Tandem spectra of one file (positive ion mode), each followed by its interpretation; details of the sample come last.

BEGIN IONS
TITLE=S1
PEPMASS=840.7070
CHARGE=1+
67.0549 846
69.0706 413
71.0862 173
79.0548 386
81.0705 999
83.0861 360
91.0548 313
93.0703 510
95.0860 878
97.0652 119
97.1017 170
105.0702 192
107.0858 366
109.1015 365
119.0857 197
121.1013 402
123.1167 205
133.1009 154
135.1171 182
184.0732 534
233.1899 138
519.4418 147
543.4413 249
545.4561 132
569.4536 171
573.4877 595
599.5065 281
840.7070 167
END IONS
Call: Level 4: C53H94NO6+. Eluted at 17.5 min.
Peak assignments: 67.0549 C5H7+; 69.0706 C5H9+; 71.0862 C5H11+; 79.0548 C6H7+; 81.0705 C6H9+; 83.0861 C6H11+; 91.0548 C7H7+; 93.0703 C7H9+; 95.0860 C7H11+; 97.0652 C6H9O+; 97.1017 C7H13+; 105.0702 C8H9+; 107.0858 C8H11+; 109.1015 C8H13+; 119.0857 C9H11+; 121.1013 C9H13+; 123.1167 C9H15+; 133.1009 C10H13+; 135.1171 C10H15+; 184.0732 C9H12O4+•; 233.1899 C16H25O+; 519.4418 C33H59O4+; 543.4413 C35H59O4+; 573.4877 C37H65O4+; 599.5065 C39H67O4+; 840.7070 C53H94NO6+ precursor

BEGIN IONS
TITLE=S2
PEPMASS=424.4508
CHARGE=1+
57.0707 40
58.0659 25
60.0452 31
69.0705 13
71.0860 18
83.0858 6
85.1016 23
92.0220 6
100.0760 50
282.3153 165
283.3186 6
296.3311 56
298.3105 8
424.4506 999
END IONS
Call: Composition C28H58NO+; not identified further. Estimated probability 0.98. Eluted at 16.5 min.
Peak assignments: 57.0707 C4H9+; 58.0659 C3H8N+; 60.0452 C2H6NO+; 69.0705 C5H9+; 71.0860 C5H11+; 85.1016 C6H13+; 100.0760 C5H10NO+; 282.3153 C19H40N+ (C9H18O lost); 296.3311 C20H42N+ (C8H16O lost); 298.3105 C19H40NO+ (C9H18 lost); 424.4506 C28H58NO+ precursor

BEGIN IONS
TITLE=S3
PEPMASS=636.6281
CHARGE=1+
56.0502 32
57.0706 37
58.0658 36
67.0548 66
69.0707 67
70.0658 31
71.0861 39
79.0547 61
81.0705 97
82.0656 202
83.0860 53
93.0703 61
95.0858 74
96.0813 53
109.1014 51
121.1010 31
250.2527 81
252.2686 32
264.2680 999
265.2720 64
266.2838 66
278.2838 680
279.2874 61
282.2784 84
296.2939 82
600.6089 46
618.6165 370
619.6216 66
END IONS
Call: Cer 41:1;O2, C41H81NO3, [M+H]+; ceramide by its class-specific fragments. Eluted at 16.8 min.
Peak assignments: 67.0548 C5H7+; 69.0707 C5H9+; 79.0547 C6H7+; 81.0705 C6H9+; 82.0656 C5H8N+; 83.0860 C6H11+; 93.0703 C7H9+; 95.0858 C7H11+; 96.0813 C6H10N+; 109.1014 C8H13+; 250.2527 C17H32N+; 600.6089 C41H78NO+ (2 H2O lost)

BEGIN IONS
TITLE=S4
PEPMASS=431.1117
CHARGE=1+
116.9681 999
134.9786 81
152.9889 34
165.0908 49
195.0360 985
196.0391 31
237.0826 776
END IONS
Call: Unknown. Eluted at 17.1 min.

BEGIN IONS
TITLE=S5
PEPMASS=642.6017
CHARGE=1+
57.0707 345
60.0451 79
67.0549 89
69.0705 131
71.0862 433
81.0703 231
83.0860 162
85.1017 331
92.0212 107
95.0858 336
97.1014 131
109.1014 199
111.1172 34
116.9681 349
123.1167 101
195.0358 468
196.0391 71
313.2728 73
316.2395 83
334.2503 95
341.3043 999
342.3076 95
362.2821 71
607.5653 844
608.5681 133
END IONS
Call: Fragments are those of a diacylglycerol. Mass fits DG 18:0_18:0, C39H76O5, as [M+NH4]+. Eluted at 17.0 min.
Peak assignments: 57.0707 C4H9+; 60.0451 C2H6NO+; 67.0549 C5H7+; 69.0705 C5H9+; 71.0862 C5H11+; 81.0703 C6H9+; 83.0860 C6H11+; 85.1017 C6H13+; 95.0858 C7H11+; 97.1014 C7H13+; 109.1014 C8H13+; 123.1167 C9H15+

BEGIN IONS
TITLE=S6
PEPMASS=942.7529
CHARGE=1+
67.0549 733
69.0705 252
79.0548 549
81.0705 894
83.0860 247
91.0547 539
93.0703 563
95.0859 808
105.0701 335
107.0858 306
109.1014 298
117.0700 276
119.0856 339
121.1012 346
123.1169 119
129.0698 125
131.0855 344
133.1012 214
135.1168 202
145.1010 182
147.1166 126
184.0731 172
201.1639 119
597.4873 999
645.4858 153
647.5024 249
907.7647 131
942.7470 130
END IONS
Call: [M+NH4]+ of TG 58:11, C61H96O6 (rule-based lipid annotation). Eluted at 17.4 min.
Peak assignments: 67.0549 C5H7+; 69.0705 C5H9+; 79.0548 C6H7+; 81.0705 C6H9+; 83.0860 C6H11+; 91.0547 C7H7+; 93.0703 C7H9+; 95.0859 C7H11+; 105.0701 C8H9+; 107.0858 C8H11+; 109.1014 C8H13+; 117.0700 C9H9+; 119.0856 C9H11+; 121.1012 C9H13+; 123.1169 C9H15+; 129.0698 C10H9+; 131.0855 C10H11+; 133.1012 C10H13+; 135.1168 C10H15+; 145.1010 C11H13+; 147.1166 C11H15+; 201.1639 C15H21+; 942.7470 C61H100NO6+ precursor

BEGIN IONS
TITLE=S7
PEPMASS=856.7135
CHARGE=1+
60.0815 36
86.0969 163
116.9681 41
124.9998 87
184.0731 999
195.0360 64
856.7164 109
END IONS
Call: Lipid: PC O-42:2 (C50H98NO7P, [M+H]+). Eluted at 16.9 min.
Peak assignments: 86.0969 C5H12N+; 124.9998 C2H6O4P+; 184.0731 C5H15NO4P+; 856.7164 C50H99NO7P+ precursor

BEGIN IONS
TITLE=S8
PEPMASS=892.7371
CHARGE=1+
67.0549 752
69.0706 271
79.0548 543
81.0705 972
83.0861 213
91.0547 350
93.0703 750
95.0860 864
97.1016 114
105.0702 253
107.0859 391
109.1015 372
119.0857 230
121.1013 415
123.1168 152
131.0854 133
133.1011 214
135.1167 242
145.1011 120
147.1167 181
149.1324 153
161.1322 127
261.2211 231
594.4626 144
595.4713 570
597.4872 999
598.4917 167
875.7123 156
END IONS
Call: Lipid: TG 54:8 (C57H94O6, [M+NH4]+). Eluted at 17.4 min.
Peak assignments: 67.0549 C5H7+; 69.0706 C5H9+; 79.0548 C6H7+; 81.0705 C6H9+; 83.0861 C6H11+; 91.0547 C7H7+; 93.0703 C7H9+; 95.0860 C7H11+; 97.1016 C7H13+; 105.0702 C8H9+; 107.0859 C8H11+; 109.1015 C8H13+; 119.0857 C9H11+; 121.1013 C9H13+; 123.1168 C9H15+; 131.0854 C10H11+; 133.1011 C10H13+; 135.1167 C10H15+; 145.1011 C11H13+; 147.1167 C11H15+; 149.1324 C11H17+; 161.1322 C12H17+; 261.2211 C18H29O+; 875.7123 C57H95O6+ (NH3 lost)

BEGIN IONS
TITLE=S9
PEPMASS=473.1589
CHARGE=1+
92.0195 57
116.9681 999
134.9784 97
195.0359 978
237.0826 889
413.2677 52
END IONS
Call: Unassigned. Eluted at 17.4 min.

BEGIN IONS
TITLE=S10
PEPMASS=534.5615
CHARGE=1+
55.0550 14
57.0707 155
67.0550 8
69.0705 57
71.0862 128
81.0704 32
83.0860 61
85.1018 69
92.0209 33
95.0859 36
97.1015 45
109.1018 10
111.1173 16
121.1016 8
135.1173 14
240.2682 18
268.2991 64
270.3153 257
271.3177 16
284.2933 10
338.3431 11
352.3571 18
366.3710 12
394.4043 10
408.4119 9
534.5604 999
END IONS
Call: C36H72NO+; most likely C36H71NO as [M+H]+. No structure assigned. Estimated probability 0.95. Eluted at 16.5 min.
Peak assignments: 55.0550 C4H7+; 57.0707 C4H9+; 69.0705 C5H9+; 71.0862 C5H11+; 81.0704 C6H9+; 83.0860 C6H11+; 85.1018 C6H13+; 95.0859 C7H11+; 97.1015 C7H13+; 111.1173 C8H15+; 135.1173 C10H15+; 270.3153 C18H40N+; 338.3431 C22H44NO+ (C14H28 lost); 534.5604 C36H72NO+ precursor
Candidates for C36H71NO [M+H]+, with the chance of each: 48% N-octadecyloctadec-9-enamide, CCCCCCCCC=CCCCCCCCC(=O)NCCCCCCCCCCCCCCCCCC; 52% none of these

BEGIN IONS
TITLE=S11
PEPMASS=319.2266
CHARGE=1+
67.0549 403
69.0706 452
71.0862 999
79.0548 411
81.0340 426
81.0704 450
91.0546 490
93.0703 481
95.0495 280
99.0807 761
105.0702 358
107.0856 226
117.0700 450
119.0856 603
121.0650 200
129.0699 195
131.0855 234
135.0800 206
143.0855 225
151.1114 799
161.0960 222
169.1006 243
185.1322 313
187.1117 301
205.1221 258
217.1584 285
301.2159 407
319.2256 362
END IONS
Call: Composition C20H31O3+; not identified further. Estimated probability 1.00. Eluted at 17.2 min.
Peak assignments: 67.0549 C5H7+; 69.0706 C5H9+; 71.0862 C5H11+; 79.0548 C6H7+; 81.0340 C5H5O+; 81.0704 C6H9+; 91.0546 C7H7+; 93.0703 C7H9+; 95.0495 C6H7O+; 99.0807 C6H11O+; 105.0702 C8H9+; 107.0856 C8H11+; 117.0700 C9H9+; 119.0856 C9H11+; 121.0650 C8H9O+ (C12H22O2 lost); 129.0699 C10H9+ (C10H22O3 lost); 131.0855 C10H11+ (C10H20O3 lost); 135.0800 C9H11O+ (C11H20O2 lost); 143.0855 C11H11+ (C9H20O3 lost); 151.1114 C10H15O+ (C10H16O2 lost); 161.0960 C11H13O+ (C9H18O2 lost); 169.1006 C13H13+ (C7H18O3 lost); 185.1322 C14H17+ (C6H14O3 lost); 187.1117 C13H15O+ (C7H16O2 lost); 205.1221 C13H17O2+ (C7H14O lost); 217.1584 C15H21O+ (C5H10O2 lost); 319.2256 C20H31O3+ precursor

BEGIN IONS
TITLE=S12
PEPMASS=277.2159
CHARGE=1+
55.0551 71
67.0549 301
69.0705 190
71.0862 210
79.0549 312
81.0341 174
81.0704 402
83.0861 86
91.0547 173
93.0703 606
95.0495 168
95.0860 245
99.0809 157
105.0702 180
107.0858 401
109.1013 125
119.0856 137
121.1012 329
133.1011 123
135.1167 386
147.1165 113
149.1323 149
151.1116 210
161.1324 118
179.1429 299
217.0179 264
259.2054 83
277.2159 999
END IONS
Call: Composition C18H29O2+; not identified further. Estimated probability 1.00. Eluted at 17.3 min.
Peak assignments: 55.0551 C4H7+; 67.0549 C5H7+; 69.0705 C5H9+; 71.0862 C5H11+; 79.0549 C6H7+ (C12H22O2 lost); 81.0341 C5H5O+ (C13H24O lost); 81.0704 C6H9+ (C12H20O2 lost); 83.0861 C6H11+ (C12H18O2 lost); 91.0547 C7H7+ (C11H22O2 lost); 93.0703 C7H9+ (C11H20O2 lost); 95.0495 C6H7O+ (C12H22O lost); 95.0860 C7H11+ (C11H18O2 lost); 99.0809 C6H11O+ (C12H18O lost); 105.0702 C8H9+ (C10H20O2 lost); 107.0858 C8H11+ (C10H18O2 lost); 109.1013 C8H13+ (C10H16O2 lost); 119.0856 C9H11+ (C9H18O2 lost); 121.1012 C9H13+ (C9H16O2 lost); 133.1011 C10H13+ (C8H16O2 lost); 135.1167 C10H15+ (C8H14O2 lost); 147.1165 C11H15+ (C7H14O2 lost); 149.1323 C11H17+ (C7H12O2 lost); 151.1116 C10H15O+ (C8H14O lost); 161.1324 C12H17+ (C6H12O2 lost); 179.1429 C12H19O+ (C6H10O lost); 259.2054 C18H27O+ (H2O lost); 277.2159 C18H29O2+ precursor

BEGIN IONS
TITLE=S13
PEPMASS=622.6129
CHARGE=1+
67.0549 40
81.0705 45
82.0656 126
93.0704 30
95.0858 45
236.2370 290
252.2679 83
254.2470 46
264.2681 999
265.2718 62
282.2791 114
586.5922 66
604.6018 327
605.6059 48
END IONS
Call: Lipid: Cer 18:1;O2/22:0 (C40H79NO3, [M+H]+). Double-bond positions are not determined. Eluted at 16.7 min.
Peak assignments: 81.0705 C6H9+; 82.0656 C5H8N+; 95.0858 C7H11+; 236.2370 C16H30N+; 282.2791 C18H36NO+; 586.5922 C40H76NO+ (2 H2O lost)

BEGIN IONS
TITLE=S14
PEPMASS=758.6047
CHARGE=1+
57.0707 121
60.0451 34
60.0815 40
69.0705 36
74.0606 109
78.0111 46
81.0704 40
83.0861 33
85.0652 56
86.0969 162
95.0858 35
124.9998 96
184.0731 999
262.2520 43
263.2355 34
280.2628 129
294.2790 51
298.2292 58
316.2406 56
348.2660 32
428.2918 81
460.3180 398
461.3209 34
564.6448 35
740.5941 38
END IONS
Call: Composition C43H85NO7P+; not identified further. Class: Glycerophospholipids. Estimated probability 0.92. Eluted at 16.7 min.
Peak assignments: 57.0707 C4H9+; 74.0606 C3H8NO+; 85.0652 C5H9O+; 86.0969 C5H12N+; 124.9998 C2H6O4P+; 184.0731 C5H15NO4P+; 294.2790 C19H36NO+

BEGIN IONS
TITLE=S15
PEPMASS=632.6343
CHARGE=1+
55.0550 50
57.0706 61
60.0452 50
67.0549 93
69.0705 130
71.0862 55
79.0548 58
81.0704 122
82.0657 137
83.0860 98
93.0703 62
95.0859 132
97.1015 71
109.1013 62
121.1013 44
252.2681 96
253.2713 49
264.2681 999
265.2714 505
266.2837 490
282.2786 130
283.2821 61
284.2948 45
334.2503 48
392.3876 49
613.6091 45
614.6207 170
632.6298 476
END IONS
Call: Head-group and chain ions give ceramide: Cer 18:1;O2/24:0, C42H83NO3, [M+H-H2O]+. Double-bond positions are not determined. Eluted at 16.6 min.
Peak assignments: 55.0550 C4H7+; 57.0706 C4H9+; 60.0452 C2H6NO+; 67.0549 C5H7+; 69.0705 C5H9+; 71.0862 C5H11+; 79.0548 C6H7+; 81.0704 C6H9+; 82.0657 C5H8N+; 83.0860 C6H11+; 93.0703 C7H9+; 95.0859 C7H11+; 97.1015 C7H13+; 109.1013 C8H13+; 121.1013 C9H13+; 284.2948 C18H38NO+; 632.6298 C42H82NO2+ precursor

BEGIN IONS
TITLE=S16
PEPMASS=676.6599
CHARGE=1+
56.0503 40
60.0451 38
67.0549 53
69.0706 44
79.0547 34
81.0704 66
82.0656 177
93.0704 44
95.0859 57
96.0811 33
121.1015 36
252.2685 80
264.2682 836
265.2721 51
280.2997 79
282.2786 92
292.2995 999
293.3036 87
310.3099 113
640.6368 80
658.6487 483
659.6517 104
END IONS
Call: [M+H]+ of Cer 44:2;O2, C44H85NO3 (rule-based lipid annotation). Only the total of carbons and double bonds is known. Eluted at 17.1 min.
Peak assignments: 56.0503 C3H6N+; 67.0549 C5H7+; 69.0706 C5H9+; 81.0704 C6H9+; 82.0656 C5H8N+; 93.0704 C7H9+; 95.0859 C7H11+; 252.2685 C17H34N+; 280.2997 C19H38N+

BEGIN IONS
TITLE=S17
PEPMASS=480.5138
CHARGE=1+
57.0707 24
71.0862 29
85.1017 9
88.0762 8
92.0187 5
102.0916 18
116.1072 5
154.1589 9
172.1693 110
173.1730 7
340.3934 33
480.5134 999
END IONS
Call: C32H66NO+; most likely C32H65NO as [M+H]+. No structure assigned. Class: Fatty Acyls. Estimated probability 0.91. Eluted at 16.6 min.
Peak assignments: 57.0707 C4H9+; 71.0862 C5H11+; 85.1017 C6H13+; 88.0762 C4H10NO+; 102.0916 C5H12NO+; 116.1072 C6H14NO+; 154.1589 C10H20N+; 172.1693 C10H22NO+; 480.5134 C32H66NO+ precursor
Candidates for C32H65NO [M+H]+, with the chance of each: 15% CCCCCCCCCCCCCCCCCCCCCCN(C)C(=O)CCCCCCCC (in silico); 85% none of these

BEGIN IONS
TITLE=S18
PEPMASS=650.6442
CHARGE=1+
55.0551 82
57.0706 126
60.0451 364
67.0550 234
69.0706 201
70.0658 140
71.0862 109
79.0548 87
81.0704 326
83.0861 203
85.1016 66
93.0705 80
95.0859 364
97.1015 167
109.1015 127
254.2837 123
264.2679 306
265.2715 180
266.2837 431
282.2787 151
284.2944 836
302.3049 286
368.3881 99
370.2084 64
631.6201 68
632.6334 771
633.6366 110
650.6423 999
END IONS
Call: Cer 18:1;O2/24:0, C42H83NO3, [M+H]+; ceramide by its class-specific fragments. Eluted at 16.9 min.
Peak assignments: 55.0551 C4H7+; 57.0706 C4H9+; 60.0451 C2H6NO+; 67.0550 C5H7+; 69.0706 C5H9+; 70.0658 C4H8N+; 71.0862 C5H11+; 79.0548 C6H7+; 81.0704 C6H9+; 83.0861 C6H11+; 85.1016 C6H13+; 93.0705 C7H9+; 95.0859 C7H11+; 97.1015 C7H13+; 109.1015 C8H13+; 650.6423 C42H84NO3+ precursor

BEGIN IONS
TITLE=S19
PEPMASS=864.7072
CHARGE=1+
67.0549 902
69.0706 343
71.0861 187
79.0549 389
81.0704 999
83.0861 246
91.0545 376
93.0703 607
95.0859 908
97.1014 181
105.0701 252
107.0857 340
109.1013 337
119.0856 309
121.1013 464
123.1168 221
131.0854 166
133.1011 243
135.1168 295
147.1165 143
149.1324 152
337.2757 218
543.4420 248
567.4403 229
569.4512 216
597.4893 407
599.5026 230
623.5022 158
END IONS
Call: Lipid: TG 52:8 (C55H90O6, [M+NH4]+). Eluted at 17.2 min.
Peak assignments: 67.0549 C5H7+; 69.0706 C5H9+; 71.0861 C5H11+; 79.0549 C6H7+; 81.0704 C6H9+; 83.0861 C6H11+; 91.0545 C7H7+; 93.0703 C7H9+; 95.0859 C7H11+; 97.1014 C7H13+; 105.0701 C8H9+; 107.0857 C8H11+; 109.1013 C8H13+; 119.0856 C9H11+; 121.1013 C9H13+; 123.1168 C9H15+; 131.0854 C10H11+; 133.1011 C10H13+; 135.1168 C10H15+; 147.1165 C11H15+; 149.1324 C11H17+; 337.2757 C21H37O3+; 543.4420 C35H59O4+; 597.4893 C39H65O4+

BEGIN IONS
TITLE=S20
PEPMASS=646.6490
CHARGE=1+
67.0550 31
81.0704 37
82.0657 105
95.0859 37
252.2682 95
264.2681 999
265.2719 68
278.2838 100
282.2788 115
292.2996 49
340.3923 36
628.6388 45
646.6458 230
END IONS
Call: Fragments are those of a ceramide. Mass fits Cer 18:1;O2/25:0, C43H85NO3, as [M+H-H2O]+. Eluted at 17.3 min.
Peak assignments: 82.0657 C5H8N+; 628.6388 C43H82NO+ (H2O lost); 646.6458 C43H84NO2+ precursor

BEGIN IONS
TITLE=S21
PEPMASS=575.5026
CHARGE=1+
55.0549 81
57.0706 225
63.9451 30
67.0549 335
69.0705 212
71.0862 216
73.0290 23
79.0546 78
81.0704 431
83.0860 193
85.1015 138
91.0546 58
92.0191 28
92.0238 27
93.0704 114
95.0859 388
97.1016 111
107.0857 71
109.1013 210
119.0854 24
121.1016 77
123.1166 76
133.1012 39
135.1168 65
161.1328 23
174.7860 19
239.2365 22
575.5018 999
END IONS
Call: Composition C37H67O4+; not identified further. Class: Glycerolipids. Estimated probability 1.00. Eluted at 16.8 min.
Peak assignments: 55.0549 C4H7+; 57.0706 C4H9+; 67.0549 C5H7+; 69.0705 C5H9+; 71.0862 C5H11+; 73.0290 C3H5O2+; 79.0546 C6H7+; 81.0704 C6H9+; 83.0860 C6H11+; 85.1015 C6H13+; 91.0546 C7H7+; 93.0704 C7H9+; 95.0859 C7H11+; 97.1016 C7H13+; 107.0857 C8H11+; 109.1013 C8H13+; 119.0854 C9H11+; 121.1016 C9H13+; 123.1166 C9H15+; 133.1012 C10H13+; 135.1168 C10H15+; 161.1328 C12H17+; 575.5018 C37H67O4+ precursor

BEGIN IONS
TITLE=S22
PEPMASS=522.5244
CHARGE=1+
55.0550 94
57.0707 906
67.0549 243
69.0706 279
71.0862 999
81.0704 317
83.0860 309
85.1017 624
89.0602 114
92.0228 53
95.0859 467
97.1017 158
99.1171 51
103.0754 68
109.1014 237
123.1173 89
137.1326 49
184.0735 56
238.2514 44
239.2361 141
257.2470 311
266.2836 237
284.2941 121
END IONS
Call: Composition C34H68NO2+; not identified further. Estimated probability 0.92. Eluted at 17.2 min.
Peak assignments: 55.0550 C4H7+; 57.0707 C4H9+; 67.0549 C5H7+; 69.0706 C5H9+; 71.0862 C5H11+; 81.0704 C6H9+; 83.0860 C6H11+; 85.1017 C6H13+; 95.0859 C7H11+; 97.1017 C7H13+; 99.1171 C7H15+; 103.0754 C5H11O2+; 109.1014 C8H13+; 123.1173 C9H15+; 137.1326 C10H17+

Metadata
Species: Homo sapiens
Instrument: Q-Exactive MS
Study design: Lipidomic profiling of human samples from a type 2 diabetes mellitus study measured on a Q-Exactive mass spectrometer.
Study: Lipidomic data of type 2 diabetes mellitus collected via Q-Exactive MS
